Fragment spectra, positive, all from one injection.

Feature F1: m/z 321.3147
LARGE (15-100%): 55.0547 [C4H7+], 57.0703 [C4H9+], 69.0702 [C5H9+], 81.0700 [C6H9+], 83.0856 [C6H11+], 95.0855 [C7H11+], 97.1011 [C7H13+], 109.1010 [C8H13+], 303.3042 [C22H39+ (loss of H2O)], 321.3148 [C22H41O+ precursor].
Identity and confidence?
The ion is C22H41O+. Likely class: Fatty Acyls. (p = 1.00). It comes off at 9.0 min.

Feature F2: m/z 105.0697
LARGE (15-100%): 79.0544 [C6H7+ (loss of C2H2)], 105.0698 [C8H9+ precursor]. SMALL (0-15%): 53.0391 [C4H5+ (loss of C4H4)], 95.0490, 103.0542.
What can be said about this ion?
The ion is C8H9+. May be an in-source fragment. (p = 1.00). It comes off at 9.4 min.

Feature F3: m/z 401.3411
LARGE (15-100%): 60.0448, 81.0701 [C6H9+], 83.0856 [C6H11+], 95.0855 [C7H11+], 291.2677 [C20H35O+], 401.3405 [C27H45O2+ precursor]. SMALL (0-15%): 57.0704 [C4H9+], 97.1011 [C7H13+], 382.4020, 383.3331.
Annotation?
The ion is C27H45O2+. Likely class: Steroids and steroid derivatives. (p = 1.00). It comes off at 8.8 min.

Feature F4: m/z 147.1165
LARGE (15-100%): 105.0698 [C8H9+ (loss of C3H6)], 119.0855 [C9H11+ (loss of C2H4)], 123.9643, 147.1168 [C11H15+ precursor]. SMALL (0-15%): 64.9276, 91.0542 [C7H7+ (loss of C4H8)], 105.9538, 117.0698 [C9H9+ (loss of C2H6)], 120.0891, 145.1013.
Best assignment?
The ion is C11H15+. (p = 1.00). It comes off at 9.4 min.

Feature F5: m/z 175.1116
LARGE (15-100%): 105.0697 [C8H9+ (loss of C4H6O)], 119.0854 [C9H11+ (loss of C3H4O)], 157.1011 [C12H13+ (loss of H2O)], 175.1115 [C12H15O+ precursor]. SMALL (0-15%): 119.0490 [C8H7O+ (loss of C4H8)], 131.0853 [C10H11+ (loss of C2H4O)], 133.1010 [C10H13+ (loss of C2H2O)], 142.0777 [C11H10+•], 147.1163 [C11H15+ (loss of CO)], 151.9399.
What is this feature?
The ion is C12H15O+. (p = 1.00). It comes off at 9.0 min.

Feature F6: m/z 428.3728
LARGE (15-100%): 81.0700 [C6H9+], 85.0648 [C5H9O+], 109.0647 [C7H9O+], 127.0752 [C7H11O2+]. SMALL (0-15%): 57.0703, 67.0546, 128.0786.
Best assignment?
Precursor ion composition C25H50NO4+; no structure assigned. It comes off at 9.3 min.

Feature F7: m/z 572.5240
LARGE (15-100%): 60.0448 [C2H6NO+], 264.2683 [C18H34N+], 282.2786 [C18H36NO+], 300.2885 [C18H38NO2+], 554.5140 [C34H68NO4+ (loss of H2O)]. SMALL (0-15%): 86.0600 [C4H8NO+], 95.0855 [C7H11+], 252.2683 [C17H34N+], 265.2488, 536.5031 [C34H66NO3+ (loss of 2 H2O)].
What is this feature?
The ion is C34H70NO5+. Likely class: Sphingolipids. (p = 1.00). It comes off at 9.2 min.

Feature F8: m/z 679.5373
LARGE (15-100%): 312.2898 [C19H38NO2+], 538.5196 [C34H68NO3+]. SMALL (0-15%): 69.0702 [C5H9+], 81.0699 [C6H9+], 95.0856 [C7H11+], 95.8772, 294.2798 [C19H36NO+], 308.8416, 537.8173, 539.5234.
Best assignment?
Ion C36H76N2O7P+, likely [M+H]+ of C36H75N2O7P; structure open. Likely class: Organic phosphoric acids and derivatives. (p = 0.94). It comes off at 8.8 min.

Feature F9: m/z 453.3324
LARGE (15-100%): 57.0704 [C4H9+], 71.0858 [C5H11+], 75.0443 [C3H7O2+], 98.9840 [H4O4P+], 127.0154 [C2H8O4P+]. SMALL (0-15%): 85.1013 [C6H13+], 97.1013 [C7H13+], 109.0646 [C7H9O+], 155.0105 [C3H8O5P+], 183.0412 [C5H12O5P+].
Annotation?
Ion C23H50O6P+, likely [M+H]+ of C23H49O6P; structure open. (p = 0.93). It comes off at 9.3 min.
Candidates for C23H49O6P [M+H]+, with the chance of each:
CCCCCCCCCCCCCCCCCCOCC(O)COP(=O)(O)OCC (in silico): 14%
2,3-dihydroxypropyl icosyl hydrogen phosphate, CCCCCCCCCCCCCCCCCCCCOP(=O)(O)OCC(O)CO: 4%
other: 82%

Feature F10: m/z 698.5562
LARGE (15-100%): 252.2683 [C17H34N+], 264.2682 [C18H34N+]. SMALL (0-15%): 81.0700, 82.0652, 95.0854, 121.1010, 265.2717, 272.2578, 282.2784 [C18H36NO+], 518.4915 [C34H64NO2+].
Best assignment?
hexosylceramide; HexCer 18:1;O2/16:1; C40H75NO8; [M+H]+. Double-bond positions are not determined. It comes off at 9.4 min.

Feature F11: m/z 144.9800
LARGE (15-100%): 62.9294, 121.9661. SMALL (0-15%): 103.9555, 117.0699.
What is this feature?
No annotation. It comes off at 8.8 min.

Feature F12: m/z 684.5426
LARGE (15-100%): 250.2527 [C17H32N+], 264.2684 [C18H34N+], 504.4733. SMALL (0-15%): 95.0854 [C7H11+], 238.2534 [C16H32N+], 251.2560, 252.2687 [C17H34N+], 265.2715, 359.3850, 505.4802.
Best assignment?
Lipid: HexCer 33:2;O2 (C39H73NO8, [M+H]+). Only the total of carbons and double bonds is known. It comes off at 9.2 min.

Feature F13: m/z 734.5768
LARGE (15-100%): 60.0448 [C2H6NO+], 264.2690 [C18H34N+], 282.2789 [C18H36NO+], 300.2890 [C18H38NO2+], 536.5002, 554.5151 [C34H68NO4+], 555.5156, 572.5259 [C34H70NO5+]. SMALL (0-15%): 83.0856 [C6H11+], 86.0600 [C4H8NO+].
What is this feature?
Ion C40H80NO10+, likely [M+H]+ of C40H79NO10; structure open. (p = 0.99). It comes off at 9.2 min.

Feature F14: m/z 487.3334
LARGE (15-100%): 95.0491, 263.0829 [C14H16O3P+], 319.1444 [C18H24O3P+], 375.2083 [C22H32O3P+]. SMALL (0-15%): 57.0703 [C4H9+], 125.0594, 288.8632, 319.1136, 320.1462, 431.2684.
What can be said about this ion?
Ion C30H48O3P+, likely [M+H]+ of C30H47O3P; structure open. Likely class: Benzene and substituted derivatives. (p = 0.95). It comes off at 9.3 min.
Candidates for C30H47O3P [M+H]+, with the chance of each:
CCP(=O)(Oc1ccc(C(C)(C)C)cc1C(C)(C)C)Oc1ccc(C(C)(C)C)cc1C(C)(C)C (in silico): 8%
bis(2,4-ditert-butyl-6-methylphenyl) hydrogen phosphite, Cc1cc(C(C)(C)C)cc(C(C)(C)C)c1OP(O)Oc1c(C)cc(C(C)(C)C)cc1C(C)(C)C: 6%
bis(2,4-ditert-butylphenyl) ethyl phosphite, CCOP(Oc1ccc(C(C)(C)C)cc1C(C)(C)C)Oc1ccc(C(C)(C)C)cc1C(C)(C)C: 4%
bis(2,6-ditert-butyl-4-methylphenyl) hydrogen phosphite, Cc1cc(C(C)(C)C)c(OP(O)Oc2c(C(C)(C)C)cc(C)cc2C(C)(C)C)c(C(C)(C)C)c1: 4%
other: 78%

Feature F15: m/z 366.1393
LARGE (15-100%): 126.0553 [C6H8NO2+], 138.0548 [C7H8NO2+], 168.0654 [C8H10NO3+], 186.0768 [C8H12NO4+], 204.0867 [C8H14NO5+]. SMALL (0-15%): 61.0832, 81.0706, 84.0444 [C4H6NO+], 144.0656 [C6H10NO3+], 280.3009.
What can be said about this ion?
Gal.beta.1-4GlcNAc, CC(=O)NC1C(O)OC(CO)C(OC2OC(CO)C(O)C(O)C2O)C1O or a close isomer (C14H25NO11, [M+H-H2O]+). Likely class: Organooxygen compounds. (p = 0.98). It comes off at 8.8 min.
Candidates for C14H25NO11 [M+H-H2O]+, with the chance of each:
Glycan Lacto-N-biose, CC(=O)NC1C(O)OC(CO)C(O)C1OC1OC(CO)C(O)C(O)C1O: 6%
Gal.beta.1-4GlcNAc, CC(=O)NC1C(O)OC(CO)C(OC2OC(CO)C(O)C(O)C2O)C1O: 4%
other: 90%

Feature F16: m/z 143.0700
LARGE (15-100%): 69.0702 [C5H9+ (loss of C2H2O3)], 97.0648 [C6H9O+ (loss of CH2O2)], 120.9649, 125.0596 [C7H9O2+ (loss of H2O)], 143.0702 [C7H11O3+ precursor]. SMALL (0-15%): 71.0493 [C4H7O+ (loss of C3H4O2)], 79.0544 [C6H7+ (loss of CH2O2 + H2O)], 83.0492 [C5H7O+ (loss of C2H4O2)], 118.9674, 119.9685.
What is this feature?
The ion is C7H11O3+. (p = 1.00). It comes off at 8.9 min.

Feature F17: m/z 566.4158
LARGE (15-100%): 104.1069 [C5H14NO+]. SMALL (0-15%): 57.0703 [C4H9+], 62.0605 [C2H8NO+], 71.0857, 86.0965 [C5H12N+], 125.0001, 184.0735 [C5H15NO4P+], 309.1693, 311.2936 [C20H39O2+], 425.3989 [C27H53O3+].
Which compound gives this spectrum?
The ion is C29H61NO7P+. Likely class: Glycerophospholipids. (p = 0.98). It comes off at 8.8 min.

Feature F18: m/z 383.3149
LARGE (15-100%): 81.0700 [C6H9+], 85.0648 [C5H9O+], 109.0648 [C7H9O+], 127.0753 [C7H11O2+]. SMALL (0-15%): 57.0703 [C4H9+], 67.0546 [C5H7+], 95.0850 [C7H11+], 109.1017 [C8H13+], 128.0790, 325.3099 [C21H41O2+ (loss of C2H2O2)].
Which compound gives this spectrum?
Ion C23H43O4+, likely [M+H]+ of C23H42O4; structure open. Likely class: Fatty Acyls. (p = 0.89). It comes off at 8.9 min.

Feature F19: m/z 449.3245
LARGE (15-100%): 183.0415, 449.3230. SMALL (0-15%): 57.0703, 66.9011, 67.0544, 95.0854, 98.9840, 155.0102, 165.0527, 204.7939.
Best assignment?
Unassigned. It comes off at 8.9 min.

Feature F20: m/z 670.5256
LARGE (15-100%): 236.2368 [C16H30N+], 264.2683 [C18H34N+]. SMALL (0-15%): 95.0853, 224.2371 [C15H30N+], 252.2689 [C17H34N+], 265.2726, 282.2788, 490.4631 [C32H60NO2+], 492.4766, 508.4731.
Which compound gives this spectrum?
HexCer 32:2;O2, C38H71NO8, [M+H]+; hexosylceramide by its class-specific fragments. Only the total of carbons and double bonds is known. It comes off at 9.0 min.

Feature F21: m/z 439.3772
LARGE (15-100%): 57.0703 [C4H9+], 71.0858 [C5H11+], 81.0700 [C6H9+], 95.0853 [C7H11+], 97.0647 [C6H9O+], 97.1012 [C7H13+], 109.0647 [C7H9O+], 109.1012 [C8H13+], 127.0754 [C7H11O2+], 153.0909 [C9H13O2+].
Identity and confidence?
Best ion formula, uncertain: C27H51O4+. (p = 0.89). It comes off at 9.2 min.

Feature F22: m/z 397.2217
LARGE (15-100%): 55.0547 [C4H7+], 83.0856 [C6H11+], 95.0491 [C6H7O+], 97.1011 [C7H13+], 107.0854 [C8H11+], 125.0960 [C8H13O+], 189.1116 [C9H17O4+], 227.1279 [C12H19O4+], 245.1378 [C12H21O5+], 397.2202 [C21H33O7+ precursor].
Annotation?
The ion is C21H33O7+. Another ion of the same compound would help confirm this. (p = 0.90). It comes off at 8.9 min.

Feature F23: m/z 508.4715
LARGE (15-100%): 60.0448 [C2H6NO+], 81.0700 [C6H9+], 95.0856 [C7H11+], 280.2631 [C18H34NO+]. SMALL (0-15%): 57.0703 [C4H9+], 67.0546 [C5H7+], 69.0701 [C5H9+], 71.0859 [C5H11+], 109.0648 [C7H9O+], 266.2479 [C17H32NO+].
Which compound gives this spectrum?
The ion is C32H62NO3+. (p = 1.00). It comes off at 9.1 min.

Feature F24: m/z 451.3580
LARGE (15-100%): 95.0855 [C7H11+], 107.0854 [C8H11+], 109.1012 [C8H13+], 121.1011 [C9H13+], 175.1479 [C13H19+], 187.1479 [C14H19+], 201.1636 [C15H21+], 203.1794 [C15H23+], 215.1792 [C16H23+], 391.3358 [C29H43+ (loss of C2H4O2)].
Annotation?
The ion is C31H47O2+. Likely class: Prenol lipids. (p = 1.00). It comes off at 8.7 min.

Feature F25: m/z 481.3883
LARGE (15-100%): 95.0857 [C7H11+], 109.0647 [C7H9O+], 151.0755 [C9H11O2+], 169.0858 [C9H13O3+]. SMALL (0-15%): 67.0544 [C5H7+], 71.0856 [C5H11+], 81.0701 [C6H9+], 95.0491 [C6H7O+], 111.0441 [C6H7O2+], 123.0801 [C8H11O+].
Annotation?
Best ion formula, uncertain: C29H53O5+. Another ion of the same compound would help confirm this. (p = 0.74). It comes off at 9.3 min.

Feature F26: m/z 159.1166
LARGE (15-100%): 131.0855 [C10H11+ (loss of C2H4)], 159.1168 [C12H15+ precursor]. SMALL (0-15%): 76.9331, 102.0910, 105.0697 [C8H9+ (loss of C4H6)], 117.0695 [C9H9+ (loss of C3H6)], 117.9594, 129.0697 [C10H9+ (loss of C2H6)], 135.9702, 144.0933 [C11H12+•].
Identity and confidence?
The ion is C12H15+. (p = 1.00). It comes off at 9.4 min.

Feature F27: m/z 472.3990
LARGE (15-100%): 69.0702 [C5H9+], 85.1011 [C6H13+], 97.0648 [C6H9O+], 125.0597 [C7H9O2+], 143.0700 [C7H11O3+]. SMALL (0-15%): 57.0704 [C4H9+], 71.0857 [C5H11+], 81.0700 [C6H9+], 95.0854 [C7H11+], 144.0738.
What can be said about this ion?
Ion C27H54NO5+, likely [M+NH4]+ of C27H50O5; structure open. Likely class: Fatty Acyls. (p = 0.95). It comes off at 9.4 min.

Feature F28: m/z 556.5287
LARGE (15-100%): 60.0448 [C2H6NO+], 67.0546 [C5H7+], 81.0701 [C6H9+], 95.0855 [C7H11+], 109.1012 [C8H13+], 138.0913 [C8H12NO+], 156.1023 [C8H14NO2+], 266.2845 [C18H36N+], 284.2950 [C18H38NO+], 538.5172 [C34H68NO3+ (loss of H2O)].
What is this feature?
Ion C34H70NO4+, likely [M+H]+ of C34H69NO4; structure open. Likely class: Sphingolipids. (p = 0.95). It comes off at 8.8 min.

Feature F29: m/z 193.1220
LARGE (15-100%): 99.0440 [C5H7O2+ (loss of C7H10)], 105.0696 [C8H9+ (loss of C4H8O2)], 119.0854 [C9H11+ (loss of C3H6O2)], 133.1011 [C10H13+ (loss of C2H4O2)], 135.0438 [C8H7O2+ (loss of C4H10)], 147.1164 [C11H15+ (loss of CH2O2)], 175.1116 [C12H15O+ (loss of H2O)], 193.1220 [C12H17O2+ precursor]. SMALL (0-15%): 91.0539 [C7H7+], 107.0851 [C8H11+ (loss of C4H6O2)].
What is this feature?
The ion is C12H17O2+. (p = 1.00). It comes off at 9.0 min.

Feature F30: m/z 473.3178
LARGE (15-100%): 249.0671 [C13H14O3P+], 305.1295 [C17H22O3P+], 361.1926 [C21H30O3P+], 417.2546 [C25H38O3P+ (loss of C4H8)]. SMALL (0-15%): 57.0703 [C4H9+], 306.1332, 362.1960, 418.2599, 473.3127 [C29H46O3P+ precursor].
What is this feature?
Ion C29H46O3P+, likely [M+H]+ of C29H45O3P; structure open. Likely class: Benzene and substituted derivatives. (p = 0.94). It comes off at 9.1 min.
Candidates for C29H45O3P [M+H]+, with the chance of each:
CC(C)(C)c1ccc(OP(C)(=O)Oc2ccc(C(C)(C)C)cc2C(C)(C)C)c(C(C)(C)C)c1: 25%
bis(2,4-ditert-butylphenyl) methyl phosphite, COP(Oc1ccc(C(C)(C)C)cc1C(C)(C)C)Oc1ccc(C(C)(C)C)cc1C(C)(C)C: 14%
Cc1cc(C(C)(C)C)c(OP(O)Oc2ccc(C(C)(C)C)cc2C(C)(C)C)c(C(C)(C)C)c1: 11%
other: 50%

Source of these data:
Source: Homo sapiens
MS platform: Q Exactive
Run details: time: visit 1; extract: ethanol-water (9:1); treatment: sleep restriction/sleep loss; method: C18 reverse phase, positive mode, Q Exactive; material: stool
Dataset: ONR Primary - Stool
